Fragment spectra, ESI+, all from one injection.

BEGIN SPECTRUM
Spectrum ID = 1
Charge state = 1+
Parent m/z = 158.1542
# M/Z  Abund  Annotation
57.034  14
57.070  101  C4H9+
72.045  29  C3H6NO+ (loss of C6H14)
72.081  43  C4H10N+ (loss of C5H10O)
102.055  17
102.092  403  C5H12NO+ (loss of C4H8)
103.095  22
113.071  13
116.107  14
117.960  14
131.082  52
141.019  92
158.154  999  C9H20NO+ precursor
END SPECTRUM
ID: C9H20NO+; most likely C9H19NO as [M+H]+. No structure assigned. (p = 0.93). RT = 3.9 min

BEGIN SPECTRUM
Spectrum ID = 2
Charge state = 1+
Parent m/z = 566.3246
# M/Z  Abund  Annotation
60.081  63  C3H10N+
86.097  256  C5H12N+
104.107  896  C5H14NO+
105.111  47
125.000  90
184.074  999
185.077  47
566.325  32  C28H50NNaO7P+ precursor
END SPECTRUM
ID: Composition C28H50NNaO7P+; not identified further. Likely class: Glycerophospholipids. (p = 0.98). RT = 4.9 min

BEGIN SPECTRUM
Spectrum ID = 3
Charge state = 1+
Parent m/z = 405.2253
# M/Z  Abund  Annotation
86.097  35
109.065  104  C7H9O+
135.081  36
136.050  103
203.119  30
207.100  34
221.115  999  C11H18NaO3+
222.119  86
332.165  36
335.167  37
349.192  179
405.226  210  C21H34NaO6+ precursor
END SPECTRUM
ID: Composition C21H34NaO6+; not identified further. (p = 0.93). RT = 4.3 min.
Ranked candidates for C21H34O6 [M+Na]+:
- Dimeric dinactin, CCC1CC2CCC(O2)C(C)C(=O)OC(C)CC2CCC(O2)C(C)C(=O)O1, p=0.07
- CC=CC1CCC(C(C)C(=O)OC(CC)CC2CCC(C(C)C(=O)O)O2)O1 (in silico), p=0.03
- none of these, p=0.90

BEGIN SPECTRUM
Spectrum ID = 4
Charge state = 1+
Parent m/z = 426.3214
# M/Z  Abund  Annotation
81.070  32
86.097  59
90.977  37
119.086  32
145.102  33
199.149  38
213.164  39
245.153  34
319.243  36
337.253  79  C24H33O+ (loss of H11NO4)
355.264  999  C24H35O2+ (loss of H9NO3)
356.267  286
373.274  324  C24H37O3+ (loss of 2 H2O + NH3)
374.277  96
END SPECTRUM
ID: Composition C24H44NO5+; not identified further. Likely class: Steroids and steroid derivatives. (p = 1.00). RT = 4.2 min

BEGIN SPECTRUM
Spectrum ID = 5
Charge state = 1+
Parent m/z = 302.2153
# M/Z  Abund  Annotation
56.050  130  C3H6N+
57.070  303  C4H9+
67.055  213  C5H7+
69.070  212  C5H9+
71.086  231  C5H11+
74.060  231  C3H8NO+
81.070  394  C6H9+
83.086  221  C6H11+
85.101  125  C6H13+
88.076  137  C4H10NO+
95.086  587  C7H11+
97.101  185  C7H13+
107.086  149  C8H11+
109.102  420  C8H13+
119.086  133  C9H11+
122.082  271
123.117  205  C9H15+
133.102  286  C10H13+
147.117  137  C11H15+
163.148  139  C12H19+
165.164  999  C12H21+
166.167  135
189.164  767  C14H21+
190.168  127
207.175  368  C14H23O+ (loss of C2H9NOS)
256.264  120
256.883  122
285.189  163  C16H29O2S+ (loss of NH3)
END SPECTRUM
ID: Tentative composition C16H32NO2S+. (p = 0.81). RT = 4.5 min

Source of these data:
Source: Mus musculus
Acquired on: Q Exactive
Preparation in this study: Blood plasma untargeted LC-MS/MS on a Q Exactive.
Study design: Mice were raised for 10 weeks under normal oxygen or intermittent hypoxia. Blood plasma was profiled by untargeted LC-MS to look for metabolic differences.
Run details: time: 10 weeks; material: blood plasma
Study: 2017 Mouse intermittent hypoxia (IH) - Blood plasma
